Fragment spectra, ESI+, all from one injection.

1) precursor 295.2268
55.0549, 26 "C4H7+"; 67.0548, 79 "C5H7+"; 69.0704, 73 "C5H9+"; 71.0861, 20 "C5H11+"; 79.0547, 51 "C6H7+"; 81.0340, 68 "C5H5O+"
81.0703, 71 "C6H9+"; 83.0496, 26 "C5H7O+"; 83.0860, 19 "C6H11+"; 91.0547, 30 "C7H7+"; 93.0703, 67 "C7H9+"; 95.0495, 68 "C6H7O+"
95.0858, 29 "C7H11+"; 97.1015, 19 "C7H13+"; 105.0700, 28 "C8H9+"; 107.0857, 63 "C8H11+"; 109.0650, 19 "C7H9O+"; 109.1016, 31 "C8H13+"
119.0854, 22 "C9H11+"; 121.1009, 20; 123.1171, 17; 125.0961, 25 "C8H13O+"; 133.1012, 42; 135.1167, 17
147.1167, 22; 151.1117, 100 "C10H15O+"; 161.1323, 19 "C12H17+"; 165.1273, 22 "C11H17O+"
Assignment: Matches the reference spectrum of FA 18:3;O: C18H30O3, ion [M+H]+. Belongs to fatty acid. RT = 5.9 min

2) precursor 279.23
55.0549, 13 "C4H7+"; 67.0548, 79 "C5H7+"; 68.0582, 6; 69.0705, 20 "C5H9+"; 79.0548, 15 "C6H7+"; 81.0340, 9
81.0704, 100 "C6H9+"; 82.0737, 7; 83.0860, 11 "C6H11+"; 91.0546, 8 "C7H7+"; 93.0703, 27 "C7H9+"; 94.0737, 8
95.0496, 8; 95.0859, 83 "C7H11+"; 96.0893, 7; 105.0701, 8 "C8H9+"; 107.0858, 19 "C8H11+"; 109.1014, 38 "C8H13+"
119.0856, 8 "C9H11+"; 121.1013, 17; 123.1168, 16; 131.0853, 6 "C10H11+"; 133.1012, 8; 135.1169, 14
137.1325, 8 "C10H17+"; 147.1168, 6; 149.0232, 8; 149.1327, 7 "C11H17+"
Assignment: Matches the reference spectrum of FA 18:2;O: C18H32O3, ion [M+H-H2O]+. Only the carbons, unsaturation and extra oxygens of the chain are known. Compound class: fatty acid. RT = 6.0 min

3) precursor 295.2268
55.0548, 29 "C4H7+"; 57.0705, 13 "C4H9+"; 67.0549, 97 "C5H7+"; 69.0705, 69 "C5H9+"; 71.0861, 14 "C5H11+"; 79.0548, 60 "C6H7+"
81.0340, 77 "C5H5O+"; 81.0705, 86 "C6H9+"; 83.0494, 28 "C5H7O+"; 91.0546, 22 "C7H7+"; 93.0702, 86 "C7H9+"; 95.0496, 64 "C6H7O+"
95.0858, 50 "C7H11+"; 97.1016, 22 "C7H13+"; 105.0702, 39 "C8H9+"; 107.0858, 66 "C8H11+"; 109.1014, 43 "C8H13+"; 119.0860, 20 "C9H11+"
121.1013, 40; 125.0958, 13 "C8H13O+"; 133.1013, 55; 135.1169, 14; 147.1168, 26; 151.1118, 100 "C10H15O+"
161.1327, 24 "C12H17+"; 165.1274, 32 "C11H17O+"; 179.1420, 21; 277.2166, 24 "C18H29O2+ loss of H2O"
Assignment: Lipid FA 18:3;O (C18H30O3, [M+H]+), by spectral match. Belongs to fatty acid. RT = 6.0 min

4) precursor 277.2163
55.0549, 21 "C4H7+"; 57.0705, 8 "C4H9+"; 67.0548, 38 "C5H7+"; 69.0704, 36 "C5H9+"; 71.0861, 9 "C5H11+"; 79.0547, 57 "C6H7+"
81.0339, 21 "C5H5O+"; 81.0703, 50 "C6H9+"; 83.0496, 9 "C5H7O+"; 83.0859, 15 "C6H11+"; 91.0545, 20 "C7H7+"; 93.0702, 100 "C7H9+"
95.0494, 21 "C6H7O+"; 95.0858, 29 "C7H11+"; 105.0700, 25 "C8H9+"; 107.0857, 58 "C8H11+"; 109.1013, 15 "C8H13+"; 119.0855, 17 "C9H11+"
121.1013, 29; 133.1010, 20; 135.1167, 22; 147.1165, 20; 149.1322, 17 "C11H17+"; 151.1115, 15 "C10H15O+"
161.1321, 21 "C12H17+"; 163.1480, 10 "C12H19+"; 171.1163, 8; 277.2157, 45 "C18H29O2+ precursor"
Assignment: [M+H]+ of FA 18:4, C18H28O2; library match, given at the level the spectrum supports. (fatty acid) Co-elutes with scan 3, which gives this ion as a fragment: possibly formed in the source. RT = 6.0 min

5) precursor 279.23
55.0550, 16 "C4H7+"; 57.0706, 15 "C4H9+"; 67.0549, 72 "C5H7+"; 69.0705, 31 "C5H9+"; 79.0548, 22 "C6H7+"; 80.0581, 8
81.0704, 100 "C6H9+"; 82.0738, 10; 83.0861, 15 "C6H11+"; 91.0548, 8 "C7H7+"; 93.0703, 42 "C7H9+"; 94.0736, 18
95.0859, 83 "C7H11+"; 97.1015, 7 "C7H13+"; 105.0703, 9 "C8H9+"; 107.0859, 29 "C8H11+"; 108.0891, 11; 109.1014, 41 "C8H13+"
119.0858, 9 "C9H11+"; 121.1014, 17; 123.1169, 18; 133.1012, 10; 135.1169, 14; 136.1201, 8
137.1326, 8 "C10H17+"; 147.1168, 7; 149.0233, 41; 149.1323, 7 "C11H17+"
Assignment: C18H32O3, seen as [M+H-H2O]+: FA 18:2;O. (fatty acid). RT = 6.1 min

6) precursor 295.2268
55.0550, 39 "C4H7+"; 57.0705, 26 "C4H9+"; 67.0549, 76 "C5H7+"; 69.0705, 100 "C5H9+"; 71.0862, 32 "C5H11+"; 79.0549, 52 "C6H7+"
81.0341, 50 "C5H5O+"; 81.0704, 84 "C6H9+"; 83.0497, 35 "C5H7O+"; 83.0861, 30 "C6H11+"; 91.0546, 31 "C7H7+"; 93.0703, 85 "C7H9+"
95.0497, 86 "C6H7O+"; 95.0860, 59 "C7H11+"; 97.1014, 25 "C7H13+"; 105.0704, 42 "C8H9+"; 107.0859, 65 "C8H11+"; 109.0651, 24 "C7H9O+"
109.1014, 37 "C8H13+"; 119.0857, 31 "C9H11+"; 121.1015, 33; 125.0964, 23 "C8H13O+"; 133.1011, 41; 135.1170, 26
147.1172, 36; 151.1119, 93 "C10H15O+"; 161.1328, 33 "C12H17+"; 277.2173, 39 "C18H29O2+ loss of H2O"
Assignment: [M+H]+ of FA 18:3;O, C18H30O3; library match, given at the level the spectrum supports. (fatty acid). RT = 6.1 min

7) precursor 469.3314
81.0704, 17 "C6H9+"; 95.0858, 76 "C7H11+"; 105.0703, 15; 107.0857, 27 "C8H11+"; 109.1013, 24; 119.0856, 35 "C9H11+"
121.1013, 36; 133.1011, 23; 135.1167, 25; 145.1012, 14; 147.1169, 24; 161.1324, 14
173.1327, 20; 175.1479, 35 "C13H19+"; 187.1479, 33; 189.1635, 67 "C14H21+"; 199.1489, 13; 205.1586, 22 "C14H21O+"
215.1431, 16; 217.1587, 38 "C15H21O+"; 233.1534, 57 "C15H21O2+"; 235.1691, 19; 271.2047, 15; 405.3148, 23 "C29H41O+ loss of CH2O2 + H2O"
423.3262, 85 "C29H43O2+ loss of CH2O2"; 424.3282, 17; 451.3195, 17 "C30H43O3+ loss of H2O"; 469.3314, 100 "C30H45O4+ precursor"
Assignment: C30H44O4, [M+H]+: OC(=O)C1(C)CCC2(C)CCC3(C)C(=C2C1)CC(=O)C1C2(C)CCC(=O)C(C)(C)C2CCC13C or an isomer (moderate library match). RT = 6.1 min

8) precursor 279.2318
55.0186, 17; 55.0549, 22 "C4H7+"; 57.0705, 16 "C4H9+"; 64.0617, 13; 67.0548, 83 "C5H7+"; 69.0704, 34 "C5H9+"
79.0547, 26 "C6H7+"; 81.0703, 98 "C6H9+"; 83.0496, 7 "C5H7O+"; 83.0860, 15 "C6H11+"; 85.0651, 8 "C5H9O+"; 91.0546, 8 "C7H7+"
93.0702, 38 "C7H9+"; 95.0858, 100 "C7H11+"; 97.0651, 8 "C6H9O+"; 97.1015, 12 "C7H13+"; 105.0699, 7 "C8H9+"; 107.0857, 30 "C8H11+"
109.1014, 56 "C8H13+"; 119.0857, 7 "C9H11+"; 121.1012, 30; 123.1169, 18; 125.0962, 24; 135.1168, 24
145.1012, 7 "C11H13+"; 149.0230, 8; 149.1325, 8 "C11H17+"; 279.2310, 7 "C18H31O2+ precursor"
Assignment: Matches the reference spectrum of FA 18:2;O: C18H32O3, ion [M+H-H2O]+. Compound class: fatty acid. RT = 6.2 min

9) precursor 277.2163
55.0549, 15 "C4H7+"; 57.0705, 6 "C4H9+"; 67.0548, 35 "C5H7+"; 69.0705, 25 "C5H9+"; 79.0548, 50 "C6H7+"; 81.0704, 47 "C6H9+"
83.0495, 6 "C5H7O+"; 83.0860, 16 "C6H11+"; 91.0546, 16 "C7H7+"; 93.0703, 100 "C7H9+"; 95.0497, 8 "C6H7O+"; 95.0859, 38 "C7H11+"
97.1015, 8 "C7H13+"; 105.0702, 19 "C8H9+"; 107.0858, 63 "C8H11+"; 109.1013, 21 "C8H13+"; 119.0856, 20 "C9H11+"; 121.1013, 52
123.1169, 6; 131.0856, 7 "C10H11+"; 133.1011, 20; 135.1168, 49; 147.1165, 16; 149.1324, 19 "C11H17+"
151.1118, 7 "C10H15O+"; 161.1325, 12 "C12H17+"; 163.1478, 10 "C12H19+"; 277.2166, 24 "C18H29O2+ precursor"
Assignment: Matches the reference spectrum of FA 18:4: C18H28O2, ion [M+H]+. Class: fatty acid. RT = 6.2 min

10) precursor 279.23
55.0185, 12; 55.0549, 15 "C4H7+"; 57.0706, 18 "C4H9+"; 67.0548, 87 "C5H7+"; 69.0705, 38 "C5H9+"; 71.0861, 10 "C5H11+"
79.0547, 25 "C6H7+"; 81.0703, 100 "C6H9+"; 83.0860, 15 "C6H11+"; 93.0702, 38 "C7H9+"; 94.0737, 8; 95.0859, 92 "C7H11+"
97.0651, 10 "C6H9O+"; 97.1016, 10 "C7H13+"; 107.0858, 34 "C8H11+"; 108.0892, 9; 109.1014, 52 "C8H13+"; 119.0855, 11 "C9H11+"
121.1013, 26; 122.1044, 9; 123.1170, 22; 133.1013, 9; 135.1167, 30; 137.1328, 8 "C10H17+"
139.1114, 10; 145.1011, 8 "C11H13+"; 149.0232, 17; 149.1327, 11 "C11H17+"
Assignment: FA 18:2;O, C18H32O3, [M+H-H2O]+ (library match). Belongs to fatty acid. RT = 6.2 min

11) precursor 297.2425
55.0549, 29 "C4H7+"; 57.0341, 13; 57.0705, 38 "C4H9+"; 64.0082, 17; 64.0120, 17; 67.0548, 74 "C5H7+"
69.0704, 44 "C5H9+"; 71.0495, 10 "C4H7O+"; 71.0861, 42 "C5H11+"; 79.0547, 20 "C6H7+"; 81.0703, 100 "C6H9+"; 83.0860, 48 "C6H11+"
93.0702, 38 "C7H9+"; 95.0858, 86 "C7H11+"; 97.0650, 9 "C6H9O+"; 97.1014, 42 "C7H13+"; 107.0858, 33 "C8H11+"; 109.1012, 57 "C8H13+"
119.0856, 13 "C9H11+"; 121.1014, 31; 123.1170, 21; 125.0959, 17 "C8H13O+"; 135.1168, 32; 141.1272, 11
147.1166, 9; 149.1324, 10 "C11H17+"; 169.1585, 21; 183.1379, 97
Assignment: Lipid FA 18:2;O (C18H32O3, [M+H]+), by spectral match. Belongs to fatty acid. RT = 6.3 min

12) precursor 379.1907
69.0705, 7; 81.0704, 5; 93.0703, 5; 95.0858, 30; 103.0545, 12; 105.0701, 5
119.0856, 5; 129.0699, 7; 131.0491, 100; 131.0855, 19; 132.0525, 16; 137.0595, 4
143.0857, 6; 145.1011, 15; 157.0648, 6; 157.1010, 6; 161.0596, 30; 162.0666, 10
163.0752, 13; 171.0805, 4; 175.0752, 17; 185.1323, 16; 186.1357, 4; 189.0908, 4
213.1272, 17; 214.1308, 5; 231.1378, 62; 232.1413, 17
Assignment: No confident match or formula. RT = 6.3 min

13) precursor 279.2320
55.0185, 10; 55.0549, 18 "C4H7+"; 57.0705, 41 "C4H9+"; 67.0548, 74 "C5H7+"; 69.0704, 42 "C5H9+"; 71.0496, 8 "C4H7O+"
71.0860, 40 "C5H11+"; 79.0546, 22 "C6H7+"; 81.0703, 100 "C6H9+"; 83.0859, 23 "C6H11+"; 93.0702, 37 "C7H9+"; 95.0858, 80 "C7H11+"
97.1016, 9 "C7H13+"; 107.0857, 30 "C8H11+"; 109.1013, 42 "C8H13+"; 119.0855, 10 "C9H11+"; 121.1012, 38; 123.1168, 24
131.0856, 7 "C10H11+"; 133.1010, 7; 135.1167, 28; 137.1323, 8 "C10H17+"; 141.1274, 12; 149.0235, 12
149.1322, 12 "C11H17+"; 153.1273, 8; 183.1378, 49; 279.2319, 11 "C18H31O2+ precursor"
Assignment: [M+H-H2O]+ of FA 18:2;O, C18H32O3; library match, given at the level the spectrum supports. Belongs to fatty acid. RT = 6.3 min

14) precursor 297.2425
55.0185, 34 "C3H3O+"; 55.0549, 25 "C4H7+"; 57.0706, 30 "C4H9+"; 67.0549, 61 "C5H7+"; 69.0705, 95 "C5H9+"; 71.0497, 8 "C4H7O+"
71.0860, 18 "C5H11+"; 79.0547, 23 "C6H7+"; 81.0703, 100 "C6H9+"; 83.0496, 7 "C5H7O+"; 83.0859, 58 "C6H11+"; 93.0702, 56 "C7H9+"
95.0859, 99 "C7H11+"; 97.0651, 21 "C6H9O+"; 97.1017, 29 "C7H13+"; 107.0859, 52 "C8H11+"; 109.1014, 53 "C8H13+"; 111.0808, 15 "C7H11O+"
121.1012, 41; 123.1170, 27; 125.0966, 9 "C8H13O+"; 133.1014, 8; 135.1168, 52; 145.1015, 8 "C11H13+"
149.1325, 8 "C11H17+"; 153.1273, 77 "C10H17O+"; 169.1586, 20; 183.1377, 78
Assignment: FA 18:2;O, C18H32O3, [M+H]+ (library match). Belongs to fatty acid. RT = 6.3 min

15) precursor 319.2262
57.0341, 45; 81.0705, 67 "C6H9+"; 93.0702, 43 "C7H9+"; 95.0860, 54 "C7H11+"; 97.0648, 14 "C6H9O+"; 105.0702, 32 "C8H9+"
107.0860, 66 "C8H11+"; 109.1016, 55 "C8H13+"; 119.0859, 52 "C9H11+"; 121.0651, 13; 121.1015, 36; 123.0807, 11
123.1170, 100; 125.0596, 13; 127.0757, 12; 131.0855, 12 "C10H11+"; 133.1010, 13; 135.1169, 33
145.1010, 33 "C11H13+"; 147.1166, 30; 157.1010, 12 "C12H13+"; 159.1170, 15 "C12H15+"; 161.1328, 42 "C12H17+"; 165.0912, 22
175.1481, 23 "C13H19+"; 201.1637, 36 "C15H21+"; 245.1901, 26; 319.2252, 28 "C20H31O3+ precursor"
Assignment: C20H30O3, [M+H]+: 7-hydroxy-10-(hydroxymethyl)-4,8,11,15-tetramethylbicyclo[11.2.0]pentadeca-4,8,14-trien-6-one or an isomer (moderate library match). CC1=CC2CC(C)C(CO)C=C(C)C(O)C(=O)C=C(C)CCC12 The spectrum does not separate it from CC1=CC(=O)C(=O)C(C)CC(CO)C(C)CC2C=C(C)C2CC1. Belongs to Organooxygen compounds. RT = 6.3 min

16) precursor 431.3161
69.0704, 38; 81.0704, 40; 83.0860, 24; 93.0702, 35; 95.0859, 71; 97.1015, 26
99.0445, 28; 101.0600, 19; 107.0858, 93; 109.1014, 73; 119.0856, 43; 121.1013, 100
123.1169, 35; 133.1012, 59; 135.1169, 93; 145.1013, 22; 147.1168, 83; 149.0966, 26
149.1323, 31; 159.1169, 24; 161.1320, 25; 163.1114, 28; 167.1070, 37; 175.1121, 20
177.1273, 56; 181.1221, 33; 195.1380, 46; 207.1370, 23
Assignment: Not annotated. RT = 6.3 min

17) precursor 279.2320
55.0185, 31; 55.0549, 26 "C4H7+"; 57.0705, 20 "C4H9+"; 67.0548, 80 "C5H7+"; 69.0705, 79 "C5H9+"; 71.0859, 11 "C5H11+"
79.0548, 29 "C6H7+"; 81.0703, 100 "C6H9+"; 83.0496, 9 "C5H7O+"; 83.0860, 42 "C6H11+"; 93.0702, 46 "C7H9+"; 95.0859, 92 "C7H11+"
97.0653, 13 "C6H9O+"; 97.1017, 14 "C7H13+"; 107.0858, 44 "C8H11+"; 109.1014, 57 "C8H13+"; 111.0808, 9 "C7H11O+"; 119.0857, 10 "C9H11+"
121.1013, 38; 123.1170, 16; 131.0854, 13 "C10H11+"; 133.1012, 11; 135.1169, 34; 137.1323, 10 "C10H17+"
149.0233, 20; 149.0956, 9 "C10H13O+"; 149.1323, 12 "C11H17+"; 153.1275, 27
Assignment: C18H32O3, seen as [M+H-H2O]+: FA 18:2;O. The places of the oxygens and of any double bond are not determined. Belongs to fatty acid. RT = 6.3 min

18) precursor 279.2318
55.0185, 7; 55.0549, 14 "C4H7+"; 57.0705, 13 "C4H9+"; 67.0548, 78 "C5H7+"; 69.0704, 31 "C5H9+"; 79.0547, 16 "C6H7+"
81.0703, 100 "C6H9+"; 83.0860, 22 "C6H11+"; 93.0702, 31 "C7H9+"; 95.0858, 96 "C7H11+"; 97.0651, 7 "C6H9O+"; 97.1012, 8 "C7H13+"
105.0701, 7 "C8H9+"; 107.0856, 24 "C8H11+"; 109.1013, 51 "C8H13+"; 119.0856, 9 "C9H11+"; 121.1013, 33; 123.1168, 17
131.0855, 9 "C10H11+"; 133.1014, 7; 135.1168, 21; 137.1326, 9 "C10H17+"; 147.1171, 6; 149.0232, 24
149.1324, 11 "C11H17+"; 163.1479, 5 "C12H19+"; 173.1326, 7; 261.2209, 6 "C18H29O+ loss of H2O"
Assignment: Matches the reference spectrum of FA 18:2;O: C18H32O3, ion [M+H-H2O]+. The places of the oxygens and of any double bond are not determined. (fatty acid). RT = 6.4 min

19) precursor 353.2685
55.0548, 11 "C4H7+"; 64.0296, 21; 67.0548, 76 "C5H7+"; 69.0704, 21 "C5H9+"; 79.0546, 23 "C6H7+"; 81.0703, 100 "C6H9+"
83.0859, 15 "C6H11+"; 91.0548, 10 "C7H7+"; 93.0702, 52 "C7H9+"; 95.0858, 83 "C7H11+"; 105.0700, 16 "C8H9+"; 107.0857, 48 "C8H11+"
109.1013, 58 "C8H13+"; 119.0856, 19 "C9H11+"; 121.1012, 49; 123.1168, 35; 131.0854, 18 "C10H11+"; 133.1011, 17
135.1167, 41; 145.1008, 20 "C11H13+"; 147.1165, 16; 149.1323, 29 "C11H17+"; 159.1167, 21 "C12H15+"; 161.1321, 14 "C12H17+"
163.1479, 13 "C12H19+"; 173.1323, 18 "C13H17+"; 187.1481, 12 "C14H19+"; 261.2209, 32 "C18H29O+ loss of C3H8O3"
Assignment: Lipid MG 18:3 (C21H36O4, [M+H]+), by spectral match. Class: monoacylglycerol. RT = 6.4 min

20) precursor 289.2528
67.0547, 20 "C5H7+"; 69.0704, 45 "C5H9+"; 71.0498, 24; 81.0704, 61 "C6H9+"; 93.0702, 56 "C7H9+"; 95.0858, 85 "C7H11+"
105.0703, 38 "C8H9+"; 107.0858, 79 "C8H11+"; 109.1013, 88 "C8H13+"; 119.0857, 42 "C9H11+"; 121.1013, 72; 123.1168, 50
131.0854, 21 "C10H11+"; 133.1012, 57; 135.1169, 41; 145.1009, 28 "C11H13+"; 147.1168, 100; 149.1324, 34 "C11H17+"
159.1164, 27 "C12H15+"; 161.1322, 45 "C12H17+"; 163.1484, 33 "C12H19+"; 173.1324, 24 "C13H17+"; 175.1482, 21 "C13H19+"; 187.1482, 21 "C14H19+"
201.1632, 31 "C15H21+ loss of C5H12O"; 203.1794, 89; 215.1789, 27 "C16H23+ loss of C4H10O"; 271.2420, 38 "C20H31+ loss of H2O"
Assignment: Lipid FA 20:3 (C20H34O2, [M+H-H2O]+), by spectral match. (fatty acid). RT = 6.5 min

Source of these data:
Organism or sample type: Euphorbiaceae
Acquired on: Q-Exactive Plus
Preparation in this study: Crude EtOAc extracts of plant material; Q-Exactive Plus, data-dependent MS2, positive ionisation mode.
Extract: ethyl acetate
Material: plant crude extract
Setting: New Caledonia
Method: Q-Exactive Plus, ddMS2, positive mode
Study: New Caledonian Euphorbiaceae part1
MassIVE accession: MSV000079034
